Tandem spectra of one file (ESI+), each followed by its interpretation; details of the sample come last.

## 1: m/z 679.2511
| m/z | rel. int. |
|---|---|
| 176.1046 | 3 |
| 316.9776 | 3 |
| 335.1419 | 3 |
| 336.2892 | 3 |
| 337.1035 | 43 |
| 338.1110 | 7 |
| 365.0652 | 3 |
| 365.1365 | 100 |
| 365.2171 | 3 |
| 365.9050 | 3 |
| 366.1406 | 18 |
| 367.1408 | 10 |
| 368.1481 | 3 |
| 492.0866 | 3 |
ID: Formula only (level 4): C27H44N4O12P2, [M+H]+. It comes off at 0.9 min.

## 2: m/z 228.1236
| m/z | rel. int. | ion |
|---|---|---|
| 88.8732 | 10 |  |
| 98.0940 | 11 |  |
| 105.0332 | 17 | C7H5O+ |
| 111.0844 | 12 |  |
| 116.0693 | 13 |  |
| 135.0763 | 10 |  |
| 149.0603 | 100 | C9H9O2+ |
| 150.0640 | 24 |  |
| 151.0549 | 12 |  |
| 167.1059 | 9 | C10H15O2+ |
| 178.9970 | 10 |  |
| 195.1375 | 9 |  |
| 209.1794 | 10 |  |
| 211.0964 | 39 | C11H15O4+ |
ID: Ion formula C11H18NO4+; adduct and structure open. It comes off at 1.7 min.

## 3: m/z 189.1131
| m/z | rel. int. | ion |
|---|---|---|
| 83.0848 | 2 | C6H11+ |
| 97.1012 | 13 | C7H13+ |
| 98.1042 | 1 |  |
| 107.0838 | 5 |  |
| 125.0959 | 29 | C8H13O+ |
| 126.0979 | 3 |  |
| 135.0795 | 2 | C9H11O+ |
| 143.1066 | 4 | C8H15O2+ |
| 153.0904 | 4 | C9H13O2+ |
| 171.1016 | 47 | C9H15O3+ |
| 172.1048 | 4 |  |
| 189.1126 | 100 | C9H17O4+ (precursor) |
ID: [M+H]+ of Azelaic acid (C9H16O4); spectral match. O=C(O)CCCCCCCC(=O)O. Class: Lipids and lipid-like molecules > Fatty Acyls. It comes off at 3.1 min.

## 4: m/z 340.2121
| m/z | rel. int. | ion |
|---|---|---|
| 76.0389 | 26 | C2H6NO2+ |
| 163.0730 | 23 |  |
| 189.1130 | 40 | C9H17O4+ |
| 191.1437 | 25 | C13H19O+ |
| 228.1239 | 33 | C11H18NO4+ |
| 247.1686 | 100 | C16H23O2+ |
| 249.1852 | 25 | C16H25O2+ |
| 265.1790 | 52 | C16H25O3+ |
| 266.1783 | 39 |  |
| 267.1941 | 62 | C16H27O3+ |
| 322.1999 | 80 | C18H28NO4+ |
| 323.2021 | 26 |  |
| 324.2170 | 50 |  |
| 340.2112 | 66 | C18H30NO5+ (precursor) |
ID: Ion formula C18H30NO5+; adduct and structure open. It comes off at 3.5 min.

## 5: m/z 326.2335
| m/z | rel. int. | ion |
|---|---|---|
| 76.0385 | 18 | C2H6NO2+ |
| 107.0849 | 19 | C8H11+ |
| 109.1011 | 17 | C8H13+ |
| 121.1017 | 21 | C9H13+ |
| 135.1166 | 19 | C10H15+ |
| 147.1169 | 27 | C11H15+ |
| 215.1796 | 26 | C16H23+ |
| 233.1900 | 89 | C16H25O+ |
| 234.1935 | 19 |  |
| 251.2029 | 19 |  |
| 254.1745 | 46 | C14H24NO3+ |
| 308.2231 | 93 | C18H30NO3+ |
| 309.2245 | 27 |  |
| 326.2322 | 100 | C18H32NO4+ (precursor) |
ID: Ion C18H32NO4+, likely [M+H]+ of C18H31NO4; structure open. Likely class: Carboxylic acids and derivatives. It comes off at 3.8 min.

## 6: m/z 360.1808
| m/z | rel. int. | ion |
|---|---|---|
| 83.0500 | 4 | C5H7O+ |
| 105.0336 | 19 | C7H5O+ |
| 109.1009 | 5 | C8H13+ |
| 111.0802 | 4 | C7H11O+ |
| 117.8360 | 4 |  |
| 125.0577 | 4 |  |
| 125.1000 | 4 |  |
| 163.0758 | 100 | C10H11O2+ |
| 164.0794 | 19 |  |
| 165.0852 | 9 |  |
| 180.1078 | 4 |  |
| 203.1020 | 4 |  |
| 305.2062 | 5 |  |
| 345.1541 | 4 |  |
ID: Ion formula C20H26NO5+; adduct and structure open. It comes off at 5.1 min.

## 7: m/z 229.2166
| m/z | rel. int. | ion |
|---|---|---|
| 83.0863 | 4 | C6H11+ |
| 85.0656 | 4 | C5H9O+ |
| 87.0442 | 3 | C4H7O2+ |
| 89.0600 | 14 |  |
| 95.0846 | 4 | C7H11+ |
| 103.0743 | 20 | C5H11O2+ |
| 117.0902 | 7 | C6H13O2+ |
| 121.1017 | 3 | C9H13+ |
| 129.0910 | 5 | C7H13O2+ |
| 135.1147 | 3 |  |
| 149.0599 | 6 |  |
| 173.1545 | 3 | C10H21O2+ |
| 209.1894 | 4 |  |
| 229.2172 | 100 | C14H29O2+ (precursor) |
ID: Ion formula C14H29O2+; adduct and structure open. It comes off at 7.1 min.
Chance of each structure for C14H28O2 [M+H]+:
Ethyl dodecanoate, CCCCCCCCCCCC(=O)OCC (23%)
Methyl tridecanoate, CCCCCCCCCCCCC(=O)OC (15%)
Dodecyl acetate, CCCCCCCCCCCCOC(C)=O (8%)
something else (54%)

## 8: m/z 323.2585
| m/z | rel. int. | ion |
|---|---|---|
| 95.0470 | 10 |  |
| 97.1017 | 12 | C7H13+ |
| 135.1176 | 10 | C10H15+ |
| 151.1119 | 19 | C10H15O+ |
| 165.1277 | 19 | C11H17O+ |
| 172.1409 | 12 |  |
| 217.1434 | 16 |  |
| 263.2398 | 11 |  |
| 277.2147 | 100 | C18H29O2+ |
| 278.2205 | 37 |  |
| 279.2201 | 13 |  |
| 281.2455 | 12 |  |
| 321.2379 | 12 |  |
| 323.2571 | 31 | C20H35O3+ (precursor) |
ID: Ion formula C20H35O3+; adduct and structure open. Likely class: Fatty Acyls. It comes off at 7.4 min.

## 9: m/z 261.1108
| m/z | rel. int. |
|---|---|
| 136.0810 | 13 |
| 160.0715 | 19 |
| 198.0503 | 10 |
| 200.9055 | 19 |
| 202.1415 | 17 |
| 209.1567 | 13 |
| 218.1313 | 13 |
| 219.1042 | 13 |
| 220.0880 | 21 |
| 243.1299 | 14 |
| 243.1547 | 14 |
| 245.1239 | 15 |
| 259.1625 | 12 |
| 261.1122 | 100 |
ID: Not annotated. It comes off at 8.8 min.

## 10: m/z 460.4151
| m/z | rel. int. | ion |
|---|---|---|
| 81.0688 | 51 |  |
| 95.0853 | 55 | C7H11+ |
| 107.0847 | 54 | C8H11+ |
| 109.1012 | 100 | C8H13+ |
| 119.0860 | 54 | C9H11+ |
| 121.1016 | 39 | C9H13+ |
| 123.1172 | 43 | C9H15+ |
| 135.1166 | 100 | C10H15+ |
| 137.1321 | 77 | C10H17+ |
| 149.1321 | 78 | C11H17+ |
| 153.1289 | 42 |  |
| 177.1649 | 39 | C13H21+ |
| 191.1796 | 40 | C14H23+ |
| 203.1812 | 66 |  |
ID: Ion C30H54NO2+, likely [M+NH4]+ of C30H50O2; structure open. Likely class: Prenol lipids. It comes off at 8.8 min.
Chance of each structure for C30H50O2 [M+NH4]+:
diepoxysqualene, CC(=CCCC=C(C)CCC=C(C)CCC1OC1(C)C)CCC=C(C)CCC1OC1(C)C (10%)
something else (90%)

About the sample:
Source: Homo sapiens
Mass spectrometer: maXis
Preparation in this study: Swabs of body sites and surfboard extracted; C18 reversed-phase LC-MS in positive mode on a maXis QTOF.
Run details: method: C18 reversed phase, positive mode, maXis; material: skin swab: Nose
Project: Surferbiome Ireland
Keywords: surfer, american gut
